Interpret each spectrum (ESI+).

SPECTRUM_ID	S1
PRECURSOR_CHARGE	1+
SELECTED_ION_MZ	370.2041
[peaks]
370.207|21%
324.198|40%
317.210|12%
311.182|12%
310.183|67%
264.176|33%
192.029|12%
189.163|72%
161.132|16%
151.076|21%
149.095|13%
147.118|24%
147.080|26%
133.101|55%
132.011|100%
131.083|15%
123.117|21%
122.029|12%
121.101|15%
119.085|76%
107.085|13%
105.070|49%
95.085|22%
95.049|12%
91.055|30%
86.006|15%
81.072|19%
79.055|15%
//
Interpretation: Ion C19H32NO4S+, likely [M+H]+ of C19H31NO4S; structure open. Elutes at 5.2 min.

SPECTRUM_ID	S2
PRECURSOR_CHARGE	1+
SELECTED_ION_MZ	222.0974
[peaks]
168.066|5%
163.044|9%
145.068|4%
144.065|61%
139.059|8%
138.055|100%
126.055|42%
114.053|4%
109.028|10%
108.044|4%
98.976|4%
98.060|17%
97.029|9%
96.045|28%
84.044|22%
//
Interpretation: Ion C8H16NO6+, likely [M+H]+ of C8H15NO6; structure open. Elutes at 0.3 min.
Chance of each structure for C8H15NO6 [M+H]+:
  N-acetylglucosamine, CC(=O)NC1C(O)OC(CO)C(O)C1O, p=0.37
  N-Acetyl-D-Mannosamine, CC(=O)NC(C=O)C(O)C(O)C(O)CO, p=0.11
  CC(=O)NC(C(=O)C(O)CO)C(O)CO, p=0.04
  not listed, p=0.48

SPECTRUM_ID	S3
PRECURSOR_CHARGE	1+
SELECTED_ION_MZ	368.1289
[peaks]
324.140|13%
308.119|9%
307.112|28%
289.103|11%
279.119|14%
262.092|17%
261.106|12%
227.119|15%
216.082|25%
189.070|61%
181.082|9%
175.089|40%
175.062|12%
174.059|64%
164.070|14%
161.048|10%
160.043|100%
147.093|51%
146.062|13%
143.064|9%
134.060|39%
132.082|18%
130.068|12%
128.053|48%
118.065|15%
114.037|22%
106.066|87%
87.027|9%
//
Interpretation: Ion C16H22N3O5S+, likely [M+H]+ of C16H21N3O5S; structure open. Likely class: Carboxylic acids and derivatives. Elutes at 1.2 min.
Chance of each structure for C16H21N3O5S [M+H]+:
  CC1(C)SC(C(NC(=O)C(N)c2ccccc2)C(=O)O)NC1C(=O)O, p=0.48
  not listed, p=0.52

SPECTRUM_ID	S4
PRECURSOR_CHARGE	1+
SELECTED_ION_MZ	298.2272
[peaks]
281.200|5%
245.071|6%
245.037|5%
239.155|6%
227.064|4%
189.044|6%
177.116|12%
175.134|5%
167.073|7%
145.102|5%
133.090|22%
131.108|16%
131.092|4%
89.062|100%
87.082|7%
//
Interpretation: Ion formula C13H32NO6+; adduct and structure open. Elutes at 3.4 min.

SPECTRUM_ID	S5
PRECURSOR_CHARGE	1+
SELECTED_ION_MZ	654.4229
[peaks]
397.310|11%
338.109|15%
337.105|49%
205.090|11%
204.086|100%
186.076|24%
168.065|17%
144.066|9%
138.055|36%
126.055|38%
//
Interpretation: Ion C35H60NO10+, likely [M+H]+ of C35H59NO10; structure open. Likely class: Steroids and steroid derivatives. Elutes at 5.1 min.
Chance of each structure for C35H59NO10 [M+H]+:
  CC(=O)NC1C(OC2CC3CC(O)CCC3(C)C3CC(O)C4(C)C(C(C)CCCC(C)C(=O)O)CCC4C23)OC(CO)C(O)C1O (in silico), p=0.07
  CC(=O)NC1C(OC2CCC3(C)C(C2)CC(O)C2C3CC(O)C3(C)C(C(C)CCCC(C)C(=O)O)CCC23)OC(CO)C(O)C1O (in silico), p=0.05
  CC(=O)NC1C(OC2CC3C(C(O)CC4CC(O)CCC43C)C3CCC(C(C)CCCC(C)C(=O)O)C23C)OC(CO)C(O)C1O (in silico), p=0.05
  not listed, p=0.83

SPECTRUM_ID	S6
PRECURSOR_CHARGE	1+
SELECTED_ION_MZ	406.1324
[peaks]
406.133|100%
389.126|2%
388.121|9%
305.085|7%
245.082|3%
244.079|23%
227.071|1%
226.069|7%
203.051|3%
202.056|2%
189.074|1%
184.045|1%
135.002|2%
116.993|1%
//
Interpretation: [M+Na]+ of C14H25NO11. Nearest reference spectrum Gal.beta.1-4GlcNAc, CC(=O)NC1C(O)OC(CO)C(OC2OC(CO)C(O)C(O)C2O)C1O; the fit is partial, so an isomer is as likely. Alternative with the same formula: Glycan Lacto-N-biose (CC(=O)NC1C(O)OC(CO)C(O)C1OC1OC(CO)C(O)C(O)C1O). (Organooxygen compounds). Elutes at 0.3 min.

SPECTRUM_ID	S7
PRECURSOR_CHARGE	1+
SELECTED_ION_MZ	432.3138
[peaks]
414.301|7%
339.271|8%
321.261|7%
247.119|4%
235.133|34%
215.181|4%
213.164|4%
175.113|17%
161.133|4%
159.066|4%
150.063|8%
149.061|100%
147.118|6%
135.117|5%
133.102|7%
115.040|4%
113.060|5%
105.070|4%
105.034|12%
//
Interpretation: Ion formula C26H42NO4+; adduct and structure open. Likely class: Steroids and steroid derivatives. Elutes at 4.8 min.

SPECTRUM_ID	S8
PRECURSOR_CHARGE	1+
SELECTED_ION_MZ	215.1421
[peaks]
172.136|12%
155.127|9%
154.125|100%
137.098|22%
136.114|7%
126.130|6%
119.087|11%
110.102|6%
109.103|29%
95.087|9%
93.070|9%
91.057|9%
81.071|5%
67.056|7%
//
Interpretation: Ion C10H19N2O3+, likely [M+H]+ of C10H18N2O3; structure open. Elutes at 2.9 min.
Chance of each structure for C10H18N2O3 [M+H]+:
  Dethiobiotin, CC1NC(=O)NC1CCCCCC(=O)O, p=0.38
  2-[1-[(carbamoylamino)methyl]cyclohexyl]acetic acid, NC(=O)NCC1(CC(=O)O)CCCCC1, p=0.04
  not listed, p=0.58

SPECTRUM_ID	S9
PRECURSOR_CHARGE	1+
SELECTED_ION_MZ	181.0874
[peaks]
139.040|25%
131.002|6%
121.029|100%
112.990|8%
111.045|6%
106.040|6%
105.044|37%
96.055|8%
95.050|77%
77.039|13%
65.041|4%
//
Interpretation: Ion C10H13O3+, likely [M+H]+ of C10H12O3; structure open. Likely class: Benzene and substituted derivatives. Elutes at 4.7 min.
Chance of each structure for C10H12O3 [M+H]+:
  Isopropylparaben, CC(C)OC(=O)c1ccc(O)cc1, p=0.48
  Propylparaben, CCCOC(=O)c1ccc(O)cc1, p=0.32
  not listed, p=0.20

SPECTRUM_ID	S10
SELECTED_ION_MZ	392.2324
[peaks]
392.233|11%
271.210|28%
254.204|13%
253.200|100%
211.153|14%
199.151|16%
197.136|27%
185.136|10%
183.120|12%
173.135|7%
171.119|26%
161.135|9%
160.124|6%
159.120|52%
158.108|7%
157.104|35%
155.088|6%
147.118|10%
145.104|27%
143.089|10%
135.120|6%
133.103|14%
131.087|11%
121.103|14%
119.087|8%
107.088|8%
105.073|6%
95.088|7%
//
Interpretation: Unassigned. Elutes at 4.0 min.

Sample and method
Organism or sample type: Homo sapiens
Mass spectrometer: maXis
Preparation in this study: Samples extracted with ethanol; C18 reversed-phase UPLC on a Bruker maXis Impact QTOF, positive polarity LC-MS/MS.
This injection: method: C18 RP-UPLC maXis Impact positive mode; clinical group: healthy late preterm infant; material: feces
